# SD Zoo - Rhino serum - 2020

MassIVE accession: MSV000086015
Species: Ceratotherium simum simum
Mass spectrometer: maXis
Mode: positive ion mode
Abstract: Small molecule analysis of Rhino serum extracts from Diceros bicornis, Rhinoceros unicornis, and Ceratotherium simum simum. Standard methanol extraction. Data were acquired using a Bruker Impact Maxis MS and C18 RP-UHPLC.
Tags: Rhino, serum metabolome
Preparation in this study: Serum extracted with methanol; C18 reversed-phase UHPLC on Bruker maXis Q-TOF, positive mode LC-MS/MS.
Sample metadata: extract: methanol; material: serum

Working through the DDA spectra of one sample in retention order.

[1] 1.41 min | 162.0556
{89.0379, 0.153} C7H5+ loss of C2H3NO2
{91.0536, 0.056} C7H7+ loss of C2HNO2
{116.0505, 0.298} C8H6N+ loss of CH2O2
{117.0582, 0.065}
{122.0612, 0.064}
{131.0357, 0.044}
{143.0724, 0.086}
{144.0453, 1.000} C9H6NO+ loss of H2O
{144.0812, 0.137}
{145.0490, 0.205}
{146.0632, 0.071}
{162.0559, 0.403} precursor
What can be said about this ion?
Likely formula C9H7NO2 ([M+H]+, ion C9H8NO2+). Confidence 0.98.
Structure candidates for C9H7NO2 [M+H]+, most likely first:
2,4-Quinolinediol, Oc1cc(O)c2ccccc2n1 0.14
2,8-Quinolinediol, O=c1ccc2cccc(O)c2[nH]1 0.06
quinoline-2,6-diol, Oc1ccc2nc(O)ccc2c1 0.04
7-hydroxy-1H-quinolin-2-one, O=c1ccc2ccc(O)cc2[nH]1 0.04
other 0.72

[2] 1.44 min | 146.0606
{77.0394, 0.040}
{91.0558, 0.032}
{101.0370, 0.031}
{128.0500, 1.000} C9H6N+ loss of H2O
{129.0499, 0.161}
{146.0608, 0.433} precursor
What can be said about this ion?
The ion is C9H8NO+. Possibly formed in the source. Confidence 1.00.

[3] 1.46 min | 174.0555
{128.0500, 1.000} C9H6N+ loss of CH2O2
{129.0515, 0.117}
{146.0605, 0.416} C9H8NO+ loss of CO
{147.0640, 0.042}
Identity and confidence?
The ion is C10H8NO2+. Confidence 1.00.
Structure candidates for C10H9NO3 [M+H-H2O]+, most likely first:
(2-oxo-2,3-dihydro-1H-indol-3-yl)acetic acid, O=C(O)CC1C(O)=Nc2ccccc21 0.30
other 0.70

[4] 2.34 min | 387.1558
{76.0410, 0.321}
{84.0806, 0.037}
{91.0552, 1.000} C7H7+
{92.0573, 0.046}
{176.0710, 0.057} C10H10NO2+
{194.0817, 0.905} C10H12NO3+
{195.0837, 0.077}
{307.0685, 0.040}
What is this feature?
The ion is C20H23N2O6+. Confidence 0.98.

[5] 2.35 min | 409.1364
{108.0448, 0.090} C6H6NO+
{124.0890, 0.065}
{131.0016, 0.052}
{149.0132, 0.041}
{156.0127, 0.074}
{180.9958, 0.044}
{186.0443, 0.033}
{194.0853, 0.037}
{204.0443, 0.139}
{216.0639, 1.000} C10H11NNaO3+
{217.0680, 0.099}
{224.0989, 0.039}
{288.0485, 0.042} C12H11NNaO6+
{319.0211, 0.059}
{323.1321, 0.098}
{326.1115, 0.032}
Annotation?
The ion is C20H22N2NaO6+. This ion alone may not settle the call. Confidence 0.95.
